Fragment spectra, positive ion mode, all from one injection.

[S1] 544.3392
86.0969|2 [C5H12N+]
104.1072|9 [C5H14NO+]
124.9994|2 [C2H6O4P+]
184.0730|39 [C5H15NO4P+]
258.1094|1
485.2521|1
526.3282|16 [C28H49NO6P+]
542.5967|1
544.3375|100 [C28H51NO7P+ (precursor)]
Identity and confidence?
Level 3: LPC 20:4 | C28H50NO7P | [M+H]+. Retention 1.4 min.

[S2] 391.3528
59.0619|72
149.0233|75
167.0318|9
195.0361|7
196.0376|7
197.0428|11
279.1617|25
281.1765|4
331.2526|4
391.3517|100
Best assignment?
Unknown. Retention 2.4 min.

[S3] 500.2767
81.0702|3 [C6H9+]
145.1039|3
219.1702|7
328.2616|3
359.2582|24 [C23H35O3+]
359.7586|4
374.9665|6
482.2482|5
482.2663|17 [C25H41NO6P+]
500.2727|100 [C25H43NO7P+ (precursor)]
Annotation?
Lipid: LPE 20:5 (C25H42NO7P, [M+H]+). The chain is known only by its carbons and double bonds. Retention 1.2 min.

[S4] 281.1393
69.0335|17 [C4H5O+]
85.0290|9 [C4H5O2+]
91.0527|12
107.0858|29 [C8H11+]
111.0441|8 [C6H7O2+]
119.0846|9 [C9H11+]
129.0554|9 [C6H9O3+]
135.0800|100 [C9H11O+]
147.0642|14 [C6H11O4+]
281.1390|64 [C15H21O5+ (precursor)]
Identity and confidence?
The ion is C15H21O5+. Retention 0.7 min.
Possible structures for C15H22O6 [M+H-H2O]+ (probability): Cc1ccc(C2OC(CO)C(O)C(C(O)CO)O2)cc1C (0.18); Cc1ccc(C2OCC(O)C(C(O)C(O)CO)O2)cc1C (0.08); other (0.74)

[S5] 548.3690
86.0975|1 [C5H12N+]
104.1073|5 [C5H14NO+]
119.0853|2 [C9H11+]
184.0729|17 [C5H15NO4P+]
195.0346|4
489.2334|4
492.2756|1
530.3596|8 [C28H53NO6P+]
531.2726|7
548.3688|100 [C28H55NO7P+ (precursor)]
Identity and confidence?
Level 3: LPC 20:2 | C28H54NO7P | [M+H]+. Retention 2.1 min.

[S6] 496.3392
86.0976|7 [C5H12N+]
104.1076|28 [C5H14NO+]
125.0000|11 [C2H6O4P+]
184.0730|89 [C5H15NO4P+]
258.1107|6
313.2741|15 [C19H37O3+]
419.2560|5 [C21H40O6P+]
478.3296|67 [C24H49NO6P+]
494.7531|7
496.3388|100 [C24H51NO7P+ (precursor)]
What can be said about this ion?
Level 3: LPC 16:0 | C24H50NO7P | [M+H]+. Retention 1.7 min.

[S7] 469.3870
291.2321|18
349.1664|6
349.3460|10 [C24H45O+]
367.3570|15 [C24H47O2+]
397.3468|12 [C28H45O+]
405.3741|6 [C27H49O2+]
415.3576|79 [C28H47O2+]
433.3669|78 [C28H49O3+]
451.3784|10 [C28H51O4+]
469.3892|100 [C28H53O5+ (precursor)]
Best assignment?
Likely formula C28H52O5 ([M+H]+, ion C28H53O5+). Retention 1.5 min.

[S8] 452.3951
89.0604|16
133.0855|24
151.0963|3
177.1113|7
195.1222|4
239.1486|100 [C10H23O6+]
435.3670|44 [C24H51O6+]
452.3940|72 [C24H54NO6+ (precursor)]
Identity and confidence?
Likely formula C24H50O6 ([M+NH4]+, ion C24H54NO6+). Class: Organooxygen compounds. Retention 2.7 min.
Possible structures for C24H50O6 [M+NH4]+ (probability): CCCCCCCCCCCCCCOCCOCCOCCOCCOCCO (0.43); CCCCCCCCCCCCC(C)OCCOCCOCCOCCOCCO (in silico) (0.05); other (0.52)

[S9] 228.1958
55.0573|17
67.0563|25
81.0709|19 [C6H9+]
83.0864|12 [C6H11+]
95.0866|46 [C7H11+]
109.1016|21 [C8H13+]
175.1484|65 [C13H19+]
193.1604|35
211.1707|30 [C13H23O2+]
228.1975|100 [C13H26NO2+ (precursor)]
Identity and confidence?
The ion is C13H26NO2+. Retention 0.6 min.

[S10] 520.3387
86.0973|4 [C5H12N+]
104.1078|12 [C5H14NO+]
124.9995|5 [C2H6O4P+]
184.0730|83 [C5H15NO4P+]
258.1101|2
337.2735|3
502.3288|24 [C26H49NO6P+]
518.6744|2
520.3381|100 [C26H51NO7P+ (precursor)]
Which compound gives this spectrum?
Level 3: LPC 18:2 | C26H50NO7P | [M+H]+. Double-bond position and branching are not determined. Retention 1.3 min.

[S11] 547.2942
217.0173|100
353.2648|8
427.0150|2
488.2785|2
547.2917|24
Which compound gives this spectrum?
No confident match or formula. Retention 2.9 min.

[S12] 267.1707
80.9745|5 [H2O3P+]
98.9847|100 [H4O4P+]
155.0461|21 [C4H12O4P+]
211.1091|22 [C8H20O4P+]
267.1732|35 [C12H28O4P+ (precursor)]
Identity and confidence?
[M+H]+ of C12H27O4P: Tributyl phosphate, CCCCOP(=O)(OCCCC)OCCCC. Class: Organic phosphoric acids and derivatives. Retention 1.2 min.
Possible structures for C12H27O4P [M+H]+ (probability): Tributyl phosphate, CCCCOP(=O)(OCCCC)OCCCC (0.92); other (0.08)

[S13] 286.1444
112.0758|2
115.0548|26 [C9H7+]
135.0441|22 [C8H7O2+]
143.0496|20 [C10H7O+]
151.0991|2
159.0439|4 [C10H7O2+]
171.0443|16 [C11H7O2+]
173.0591|7 [C11H9O2+]
201.0551|100 [C12H9O3+]
286.1446|87 [C17H20NO3+ (precursor)]
What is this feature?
Neutral formula C17H19NO3 ([M+H]+); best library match Piperine, SMILES O=C(C=CC=Cc1ccc2c(c1)OCO2)N1CCCCC1. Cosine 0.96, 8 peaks. Retention 0.6 min.

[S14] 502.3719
89.0607|5
121.0650|6 [C8H9O+]
133.0858|8
165.0902|8 [C10H13O2+]
247.2058|8 [C17H27O+]
291.2319|17
359.2070|33 [C18H31O7+]
361.2738|6
485.3476|82 [C27H49O7+]
502.3736|100 [C27H52NO7+ (precursor)]
Identity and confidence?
Likely formula C27H48O7 ([M+NH4]+, ion C27H52NO7+). Retention 1.5 min.
Possible structures for C27H48O7 [M+NH4]+ (probability): CCCCCCC(C)(C)c1ccc(OCCOCCOCCOCCOCCOCCO)cc1 (0.13); CCCCCCCCCc1ccc(OCCOCCOCCOCCOCCOCCO)cc1 (0.12); other (0.75)

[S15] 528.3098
59.0624|8
173.1288|3
329.2064|2
356.2999|3
387.2925|37 [C25H39O3+]
470.2281|4 [C23H37NO7P+]
470.2434|6 [C24H39O7P+•]
510.2980|17 [C27H45NO6P+]
511.3963|6
528.3093|100 [C27H47NO7P+ (precursor)]
Best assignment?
lysophosphatidylethanolamine; LPE 22:5; C27H46NO7P; [M+H]+. Retention 1.6 min.

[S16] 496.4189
89.0606|12
133.0859|18
177.1123|10
184.0736|4
195.1226|2
239.1488|3
283.1755|77 [C12H27O7+]
479.3937|25 [C26H55O7+]
496.4205|100 [C26H58NO7+ (precursor)]
Annotation?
Likely formula C26H54O7 ([M+NH4]+, ion C26H58NO7+). Class: Organooxygen compounds. Retention 2.6 min.
Possible structures for C26H54O7 [M+NH4]+ (probability): 3,6,9,12,15,18-Hexaoxadotriacontan-1-ol, CCCCCCCCCCCCCCOCCOCCOCCOCCOCCOCCO (0.30); CCCCCCCCCCCCC(C)OCCOCCOCCOCCOCCOCCO (in silico) (0.07); other (0.63)

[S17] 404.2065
69.0351|9
93.0707|10 [C7H9+]
105.0705|94 [C8H9+]
121.0651|76 [C8H9O+]
129.0547|13 [C6H9O3+]
147.0651|17 [C6H11O4+]
267.1232|40 [C14H19O5+]
281.1023|8 [C14H17O6+]
387.1803|100 [C22H27O6+]
404.2072|29 [C22H30NO6+ (precursor)]
Annotation?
Likely formula C22H26O6 ([M+NH4]+, ion C22H30NO6+). Retention 0.5 min.
Possible structures for C22H26O6 [M+NH4]+ (probability): Cc1ccc(C2OC3COC(c4ccc(C)cc4)OC3C(C(O)CO)O2)cc1 (0.47); Cc1cccc(C2OC3COC(c4cccc(C)c4)OC3C(C(O)CO)O2)c1 (0.06); Cc1ccccc1C1OC2COC(c3ccccc3C)OC2C(C(O)CO)O1 (0.05); Cc1ccc(C2OCC(C3OC(c4ccc(C)cc4)OC3C(O)CO)O2)cc1 (0.04); other (0.38)

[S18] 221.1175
57.0718|6
95.0489|3 [C6H7O+]
125.0588|6 [C7H9O2+]
133.1015|3 [C10H13+]
137.0600|25 [C8H9O2+]
151.1133|6
165.0548|17 [C9H9O3+]
175.1126|4 [C12H15O+]
193.1229|19 [C12H17O2+]
221.1177|100 [C13H17O3+ (precursor)]
What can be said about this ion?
The ion is C13H17O3+. Retention 0.8 min.

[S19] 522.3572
86.0976|4 [C5H12N+]
104.1078|16 [C5H14NO+]
124.9998|4 [C2H6O4P+]
184.0732|57 [C5H15NO4P+]
258.1101|2 [C8H21NO6P+]
339.2885|5 [C21H39O3+]
445.2707|2 [C23H42O6P+]
504.3442|35 [C26H51NO6P+]
520.6783|3
522.3530|100 [C26H53NO7P+ (precursor)]
Identity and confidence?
lysophosphatidylcholine; LPC 18:1; C26H52NO7P; [M+H]+. The chain is known only by its carbons and double bonds. Retention 1.9 min.

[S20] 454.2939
282.2797|7 [C18H36NO+]
313.2739|88 [C19H37O3+]
393.2401|6 [C19H38O6P+]
436.2840|25 [C21H43NO6P+]
454.2930|100 [C21H45NO7P+ (precursor)]
Annotation?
lysophosphatidylethanolamine; LPE 16:0; C21H44NO7P; [M+H]+. Retention 1.7 min.

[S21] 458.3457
89.0610|6
121.0647|11 [C8H9O+]
133.0858|10
165.0906|11 [C10H13O2+]
209.1161|7 [C12H17O3+]
247.2058|8 [C17H27O+]
291.2313|10
315.1810|65 [C16H27O6+]
441.3218|100 [C25H45O6+]
458.3490|95 [C25H48NO6+ (precursor)]
Annotation?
Likely formula C25H44O6 ([M+NH4]+, ion C25H48NO6+). Retention 1.6 min.
Possible structures for C25H44O6 [M+NH4]+ (probability): CCCCCCC(C)(C)c1ccc(OCCOCCOCCOCCOCCO)cc1 (0.50); CCCCCCCCCc1ccc(OCCOCCOCCOCCOCCO)cc1 (0.06); CCC(C)CCC(CC)c1ccc(OCCOCCOCCOCCOCCO)cc1 (0.04); CCCCCC(C)(CC)c1ccc(OCCOCCOCCOCCOCCO)cc1 (0.04); other (0.36)

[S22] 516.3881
121.0647|3 [C8H9O+]
133.0856|5
165.0910|4 [C10H13O2+]
177.1111|3
209.1184|3 [C12H17O3+]
261.2188|4
305.2489|9
359.2067|21 [C18H31O7+]
499.3631|54 [C28H51O7+]
516.3893|100 [C28H54NO7+ (precursor)]
Annotation?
Likely formula C28H50O7 ([M+NH4]+, ion C28H54NO7+). Retention 1.8 min.
Possible structures for C28H50O7 [M+NH4]+ (probability): CCCCCCCCCCc1ccc(OCCOCCOCCOCCOCCOCCO)cc1 (0.08); CCCCCCCC(C)(C)c1ccc(OCCOCCOCCOCCOCCOCCO)cc1 (in silico) (0.03); other (0.89)

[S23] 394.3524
89.0606|19
133.0859|22
151.0961|4 [C6H15O4+]
177.1120|7
195.1232|100 [C8H19O5+]
377.3271|60 [C21H45O5+]
394.3534|35 [C21H48NO5+ (precursor)]
Identity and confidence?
Likely formula C21H44O5 ([M+NH4]+, ion C21H48NO5+). Retention 2.3 min.
Possible structures for C21H44O5 [M+NH4]+ (probability): 2-[2-[2-(2-tridecoxyethoxy)ethoxy]ethoxy]ethanol, CCCCCCCCCCCCCOCCOCCOCCOCCO (0.26); 2-[2-[2-[2-(11-methyldodecoxy)ethoxy]ethoxy]ethoxy]ethanol, CC(C)CCCCCCCCCCOCCOCCOCCOCCO (0.03); other (0.71)

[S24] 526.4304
89.0605|9
133.0860|19
177.1116|11
221.1390|3
239.1489|2
283.1748|3 [C12H27O7+]
327.2020|71 [C14H31O8+]
509.1852|4
509.4054|14 [C27H57O8+]
526.4309|100 [C27H60NO8+ (precursor)]
What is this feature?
Likely formula C27H56O8 ([M+NH4]+, ion C27H60NO8+). Retention 2.1 min.

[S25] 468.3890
89.0602|14
133.0856|21
177.1116|11
195.1225|3
239.1487|3
283.1753|91 [C12H27O7+]
451.3634|31 [C24H51O7+]
468.3902|100 [C24H54NO7+ (precursor)]
Annotation?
Likely formula C24H50O7 ([M+NH4]+, ion C24H54NO7+). Retention 1.8 min.
Possible structures for C24H50O7 [M+NH4]+ (probability): Hexaethylene glycol monododecyl ether, CCCCCCCCCCCCOCCOCCOCCOCCOCCOCCO (0.45); CCCCCCCCCCC(C)OCCOCCOCCOCCOCCOCCO (in silico) (0.04); CCCCCCCC(CCCC)OCCOCCOCCOCCOCCOCCO (0.03); other (0.48)

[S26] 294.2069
125.0585|3
137.0591|15 [C8H9O2+]
151.1106|3
165.0541|16 [C9H9O3+]
175.1111|4
193.1221|10 [C12H17O2+]
195.0349|3
221.1169|100 [C13H17O3+]
277.1799|39 [C17H25O3+]
294.2067|9 [C17H28NO3+ (precursor)]
What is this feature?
The ion is C17H28NO3+. Retention 0.8 min.

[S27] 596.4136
137.0594|23 [C8H9O2+]
402.1909|3
403.3572|87 [C27H47O2+]
427.3635|4
468.3587|8
543.3702|19 [C33H51O6+]
543.4861|3
561.4870|17
579.4904|3
596.4156|100 [C33H58NO8+ (precursor)]
What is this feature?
Likely formula C33H54O8 ([M+NH4]+, ion C33H58NO8+). Retention 2.8 min.

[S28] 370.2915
57.0747|2
71.0878|5
89.0618|5
121.0657|17 [C8H9O+]
133.0893|6
139.0759|2
165.0907|18 [C10H13O2+]
209.1165|4
227.1275|100 [C12H19O4+]
353.2685|14 [C21H37O4+]
Annotation?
Likely formula C21H36O4 ([M+NH4]+, ion C21H40NO4+). Class: Phenol ethers. Retention 1.7 min.
Possible structures for C21H36O4 [M+NH4]+ (probability): CCCCCCC(C)(C)c1ccc(OCCOCCOCCO)cc1 (0.29); other (0.71)

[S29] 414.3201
89.0600|6
121.0643|15 [C8H9O+]
133.0862|7
165.0901|14 [C10H13O2+]
209.1163|7 [C12H17O3+]
247.2043|4
271.1543|100 [C14H23O5+]
291.2335|6
397.2941|100 [C23H41O5+]
414.3211|60 [C23H44NO5+ (precursor)]
Identity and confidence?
The ion is C23H44NO5+. Retention 1.6 min.

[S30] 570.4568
89.0604|7 [C4H9O2+]
133.0858|12 [C6H13O3+]
177.1117|7 [C8H17O4+]
221.1397|2
283.1736|2
327.2016|3 [C14H31O8+]
371.2278|48 [C16H35O9+]
512.3618|3
553.4287|8 [C29H61O9+]
570.4568|100 [C29H64NO9+ (precursor)]
What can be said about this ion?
Likely formula C29H60O9 ([M+NH4]+, ion C29H64NO9+). Class: Organooxygen compounds. Retention 2.1 min.
Possible structures for C29H60O9 [M+NH4]+ (probability): CCCCCCCCCCCC(C)OCCOCCOCCOCCOCCOCCOCCOCCO (0.23); CCCCCCCCCCCCCOCCOCCOCCOCCOCCOCCOCCOCCO (0.06); CCCCCCC(CCCCCC)OCCOCCOCCOCCOCCOCCOCCOCCO (in silico) (0.03); other (0.68)

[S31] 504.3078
119.0874|1
289.2595|3
332.2905|4
361.2087|2
363.2871|33 [C23H39O3+]
443.2598|3
486.2975|9 [C25H45NO6P+]
487.3421|4
487.3572|4
504.3087|100 [C25H47NO7P+ (precursor)]
Best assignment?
[M+H]+ of LPE 20:3, C25H46NO7P (rule-based lipid annotation). Retention 1.7 min.

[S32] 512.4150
89.0611|8
133.0860|15 [C6H13O3+]
177.1126|7 [C8H17O4+]
221.1408|2
239.1495|2
283.1758|3 [C12H27O7+]
327.2017|58 [C14H31O8+]
477.3900|1
495.3900|15 [C26H55O8+]
512.4152|100 [C26H58NO8+ (precursor)]
Annotation?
Likely formula C26H54O8 ([M+NH4]+, ion C26H58NO8+). Class: Organooxygen compounds. Retention 1.7 min.
Possible structures for C26H54O8 [M+NH4]+ (probability): Dodecylheptaglycol, CCCCCCCCCCCCOCCOCCOCCOCCOCCOCCOCCO (0.18); CCCCCCCCCCC(C)OCCOCCOCCOCCOCCOCCOCCO (in silico) (0.07); CCCCCCCC(CCCC)OCCOCCOCCOCCOCCOCCOCCO (0.06); other (0.69)

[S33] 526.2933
311.2374|2 [C22H31O+]
327.2034|6
337.2713|1
354.2826|3
385.2722|30
467.2755|5
508.2786|15
509.4026|2
524.5961|1
526.2919|100 [C27H45NO7P+ (precursor)]
Best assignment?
[M+H]+ of LPE 22:6, C27H44NO7P (rule-based lipid annotation). The chain is known only by its carbons and double bonds. Retention 1.4 min.

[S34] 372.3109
81.0704|13 [C6H9+]
95.0866|12 [C7H11+]
175.1450|10
245.2242|49
263.2370|100 [C18H31O+]
283.2592|11
337.2738|62 [C21H37O3+]
355.1056|12
355.2812|59
372.3120|27 [C21H42NO4+ (precursor)]
Which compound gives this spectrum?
[M+NH4]+ of MG 18:2, C21H38O4. Retention 2.4 min.

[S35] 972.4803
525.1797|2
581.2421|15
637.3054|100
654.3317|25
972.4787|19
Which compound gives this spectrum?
No annotation. Retention 2.8 min.

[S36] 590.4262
89.0601|3
133.0854|7
165.0901|3 [C10H13O2+]
177.1115|4
247.2050|6 [C17H27O+]
291.2313|13 [C19H31O2+]
335.2572|3
447.2582|8 [C22H39O9+]
573.3977|47 [C31H57O9+]
590.4241|100 [C31H60NO9+ (precursor)]
Identity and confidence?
Likely formula C31H56O9 ([M+NH4]+, ion C31H60NO9+). Class: Phenol ethers. Retention 1.5 min.
Possible structures for C31H56O9 [M+NH4]+ (probability): CCCCCCCCCc1ccc(OCCOCCOCCOCCOCCOCCOCCOCCO)cc1 (0.43); CCCCCCC(C)(C)c1ccc(OCCOCCOCCOCCOCCOCCOCCOCCO)cc1 (0.11); CCCCC(CCCC)c1ccc(OCCOCCOCCOCCOCCOCCOCCOCCO)cc1 (0.04); CCC(C)CCC(CC)c1ccc(OCCOCCOCCOCCOCCOCCOCCOCCO)cc1 (0.04); other (0.38)

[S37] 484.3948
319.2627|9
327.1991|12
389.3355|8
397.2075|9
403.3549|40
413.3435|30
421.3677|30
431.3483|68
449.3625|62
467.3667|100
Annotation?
No confident match or formula. Retention 1.2 min.

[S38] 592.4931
265.2160|5 [C17H29O2+]
279.2312|8 [C18H31O2+]
291.2314|5 [C19H31O2+]
389.3315|5
403.3588|22 [C27H47O2+]
475.3784|9 [C30H51O4+]
521.4352|13 [C36H57O2+]
539.4465|17 [C36H59O3+]
557.4556|100 [C36H61O4+]
575.4671|97 [C36H63O5+]
Identity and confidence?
Likely formula C36H62O5 ([M+NH4]+, ion C36H66NO5+). Retention 2.8 min.

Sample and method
Source: Homo sapiens
Study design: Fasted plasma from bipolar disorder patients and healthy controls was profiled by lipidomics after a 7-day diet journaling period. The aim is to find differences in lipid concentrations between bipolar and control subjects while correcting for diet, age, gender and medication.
Clinical group: bipolar disorder (type I)
Material: fasted plasma
Method: positive mode QTOF
Project: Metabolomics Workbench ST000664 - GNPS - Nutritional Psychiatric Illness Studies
